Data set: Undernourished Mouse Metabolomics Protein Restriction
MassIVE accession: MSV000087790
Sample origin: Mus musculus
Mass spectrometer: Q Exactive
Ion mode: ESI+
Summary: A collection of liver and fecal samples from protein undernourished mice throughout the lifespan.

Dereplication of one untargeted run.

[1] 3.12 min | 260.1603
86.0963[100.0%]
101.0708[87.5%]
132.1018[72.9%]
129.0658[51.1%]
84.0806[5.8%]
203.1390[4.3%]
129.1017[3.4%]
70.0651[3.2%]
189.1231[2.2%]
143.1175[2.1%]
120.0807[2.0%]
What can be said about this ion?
Ion C11H22N3O4+, likely [M+H]+ of C11H21N3O4; structure open. Class: Carboxylic acids and derivatives.
Peaks:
84.0806 C5H10N+
86.0963 C5H12N+
101.0708 C4H9N2O+
129.0658 C5H9N2O2+
132.1018 C6H14NO2+
203.1390 C9H19N2O3+ (loss of C2H3NO)

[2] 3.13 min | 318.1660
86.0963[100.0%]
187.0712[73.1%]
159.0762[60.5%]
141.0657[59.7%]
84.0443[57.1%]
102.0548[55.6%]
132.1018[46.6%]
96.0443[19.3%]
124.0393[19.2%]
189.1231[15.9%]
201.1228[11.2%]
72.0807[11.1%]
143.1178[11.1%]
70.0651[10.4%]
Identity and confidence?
Ion C13H24N3O6+, likely [M+H]+ of C13H23N3O6; structure open.
Chance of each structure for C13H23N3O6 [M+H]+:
0.09 Glu-Gly-Ile, CCC(C)C(NC(=O)CNC(=O)C(N)CCC(=O)O)C(=O)O
0.04 Glu-Gly-Leu, CC(C)CC(NC(=O)CNC(=O)C(N)CCC(=O)O)C(=O)O
0.04 Gly-Glu-Ile, CCC(C)C(NC(=O)C(CCC(=O)O)NC(=O)CN)C(=O)O
0.03 Gly-Glu-Leu, CC(C)CC(NC(=O)C(CCC(=O)O)NC(=O)CN)C(=O)O
0.80 none of these
Peaks:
70.0651 C4H8N+
72.0807 C4H10N+
84.0443 C4H6NO+
86.0963 C5H12N+
96.0443 C5H6NO+
102.0548 C4H8NO2+
124.0393 C6H6NO2+
132.1018 C6H14NO2+
141.0657 C6H9N2O2+
143.1178 C7H15N2O+
159.0762 C6H11N2O3+
187.0712 C7H11N2O4+
189.1231 C8H17N2O3+
201.1228 C9H17N2O3+

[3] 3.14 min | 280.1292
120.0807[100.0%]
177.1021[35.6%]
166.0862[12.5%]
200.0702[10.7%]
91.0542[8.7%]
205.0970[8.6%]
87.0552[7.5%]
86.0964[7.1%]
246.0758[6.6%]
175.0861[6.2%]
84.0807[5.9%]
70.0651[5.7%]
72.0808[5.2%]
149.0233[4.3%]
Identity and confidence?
Ion C13H18N3O4+, likely [M+H]+ of C13H17N3O4; structure open. Class: Carboxylic acids and derivatives.
Chance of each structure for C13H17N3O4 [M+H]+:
0.16 Gly-Phe-Gly, NCC(=O)NC(Cc1ccccc1)C(=O)NCC(=O)O
0.07 Gly-Gly-Phe, NCC(=O)NCC(=O)NC(Cc1ccccc1)C(=O)O
0.06 Phe-Gly-Gly, NC(Cc1ccccc1)C(=O)NCC(=O)NCC(=O)O
0.71 none of these
Peaks:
70.0651 C4H8N+
72.0808 C4H10N+
84.0807 C5H10N+
86.0964 C5H12N+
87.0552 C3H7N2O+
91.0542 C7H7+
120.0807 C8H10N+
149.0233 C8H5O3+
166.0862 C9H12NO2+
175.0861 C10H11N2O+
177.1021 C10H13N2O+
200.0702 C12H10NO2+ (loss of CH8N2O2)
205.0970 C11H13N2O2+ (loss of C2H5NO2)

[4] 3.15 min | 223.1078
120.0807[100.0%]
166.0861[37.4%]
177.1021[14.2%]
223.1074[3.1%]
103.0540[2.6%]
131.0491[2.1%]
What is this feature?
Neutral formula C11H14N2O3 ([M+H]+); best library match Glycyl-L-phenylalanine, SMILES NCC(=O)NC(Cc1ccccc1)C(=O)O. Compound class: Organic acids and derivatives / Carboxylic acids and derivatives.
Peaks:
103.0540 C8H7+
120.0807 C8H10N+ phenylalanine immonium
131.0491 C9H7O+ (loss of C2H8N2O2)
166.0861 C9H12NO2+ (piece *NC(Cc1ccccc1)C(=O)O)
177.1021 C10H13N2O+ (loss of CH2O2)
223.1074 C11H15N2O3+ precursor

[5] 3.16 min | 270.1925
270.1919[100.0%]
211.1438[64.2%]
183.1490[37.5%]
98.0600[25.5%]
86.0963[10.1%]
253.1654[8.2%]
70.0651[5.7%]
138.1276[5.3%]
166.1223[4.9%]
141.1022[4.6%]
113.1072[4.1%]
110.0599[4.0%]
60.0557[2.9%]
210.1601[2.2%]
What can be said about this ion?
Ion C12H24N5O2+, likely [M+H]+ of C12H23N5O2; structure open. Class: Carboxylic acids and derivatives.
Chance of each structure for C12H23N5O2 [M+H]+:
0.44 cyclo(L-Leu-Arg), CC(C)CC1NC(=O)C(CCCNC(=N)N)NC1=O
0.07 CCC(C)C1NC(=O)C(CCCNC(=N)N)NC1=O (in silico)
0.49 none of these
Peaks:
70.0651 C4H8N+
86.0963 C5H12N+
98.0600 C5H8NO+
110.0599 C6H8NO+
113.1072 C6H13N2+
138.1276 C9H16N+
141.1022 C7H13N2O+
166.1223 C10H16NO+
183.1490 C10H19N2O+ (loss of C2H5N3O)
211.1438 C11H19N2O2+ (loss of CH5N3)
253.1654 C12H21N4O2+ (loss of NH3)
270.1919 C12H24N5O2+ precursor

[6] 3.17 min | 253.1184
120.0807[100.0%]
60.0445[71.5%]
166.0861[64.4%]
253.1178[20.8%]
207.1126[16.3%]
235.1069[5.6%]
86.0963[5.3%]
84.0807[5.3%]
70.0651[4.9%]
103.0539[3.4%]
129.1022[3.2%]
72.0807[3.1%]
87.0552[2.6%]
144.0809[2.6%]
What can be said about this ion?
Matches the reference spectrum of Ser-phe. Formula C12H16N2O4, ion [M+H]+, structure NC(CO)C(=O)NC(Cc1ccccc1)C(=O)O. Compound class: Organic acids and derivatives / Carboxylic acids and derivatives.
Peaks:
60.0445 C2H6NO+
70.0651 C4H8N+
72.0807 C4H10N+
84.0807 C5H10N+
86.0963 C5H12N+
87.0552 C3H7N2O+
120.0807 C8H10N+ phenylalanine immonium
129.1022 C6H13N2O+
144.0809 C10H10N+
166.0861 C9H12NO2+ (piece *NC(Cc1ccccc1)C(=O)O)
207.1126 C11H15N2O2+ (loss of CH2O2)
235.1069 C12H15N2O3+ (loss of H2O)
253.1178 C12H17N2O4+ precursor

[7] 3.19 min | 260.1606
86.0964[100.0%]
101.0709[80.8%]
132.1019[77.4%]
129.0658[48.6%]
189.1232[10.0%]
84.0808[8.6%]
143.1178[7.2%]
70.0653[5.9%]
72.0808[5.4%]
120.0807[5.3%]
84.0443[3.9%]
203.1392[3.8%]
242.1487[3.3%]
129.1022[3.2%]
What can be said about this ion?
Ion C11H22N3O4+, likely [M+H]+ of C11H21N3O4; structure open. Class: Carboxylic acids and derivatives.
Peaks:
70.0653 C4H8N+
72.0808 C4H10N+
84.0808 C5H10N+
86.0964 C5H12N+
101.0709 C4H9N2O+
120.0807 C8H10N+
129.0658 C5H9N2O2+
132.1019 C6H14NO2+
143.1178 C7H15N2O+
189.1232 C8H17N2O3+ (loss of C3H5NO)

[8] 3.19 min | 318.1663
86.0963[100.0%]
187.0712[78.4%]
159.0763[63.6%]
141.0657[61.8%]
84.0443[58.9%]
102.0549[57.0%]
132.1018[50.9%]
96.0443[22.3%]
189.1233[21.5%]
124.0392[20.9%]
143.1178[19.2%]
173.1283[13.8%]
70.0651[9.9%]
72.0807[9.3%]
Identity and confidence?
Ion C13H24N3O6+, likely [M+H]+ of C13H23N3O6; structure open.
Chance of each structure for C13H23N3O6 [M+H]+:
0.09 Glu-Gly-Ile, CCC(C)C(NC(=O)CNC(=O)C(N)CCC(=O)O)C(=O)O
0.04 Glu-Gly-Leu, CC(C)CC(NC(=O)CNC(=O)C(N)CCC(=O)O)C(=O)O
0.04 Gly-Glu-Ile, CCC(C)C(NC(=O)C(CCC(=O)O)NC(=O)CN)C(=O)O
0.03 Gly-Glu-Leu, CC(C)CC(NC(=O)C(CCC(=O)O)NC(=O)CN)C(=O)O
0.80 none of these
Peaks:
70.0651 C4H8N+
72.0807 C4H10N+
84.0443 C4H6NO+
86.0963 C5H12N+
96.0443 C5H6NO+
102.0549 C4H8NO2+
124.0392 C6H6NO2+
132.1018 C6H14NO2+
141.0657 C6H9N2O2+
143.1178 C7H15N2O+
159.0763 C6H11N2O3+
173.1283 C8H17N2O2+
187.0712 C7H11N2O4+
189.1233 C8H17N2O3+
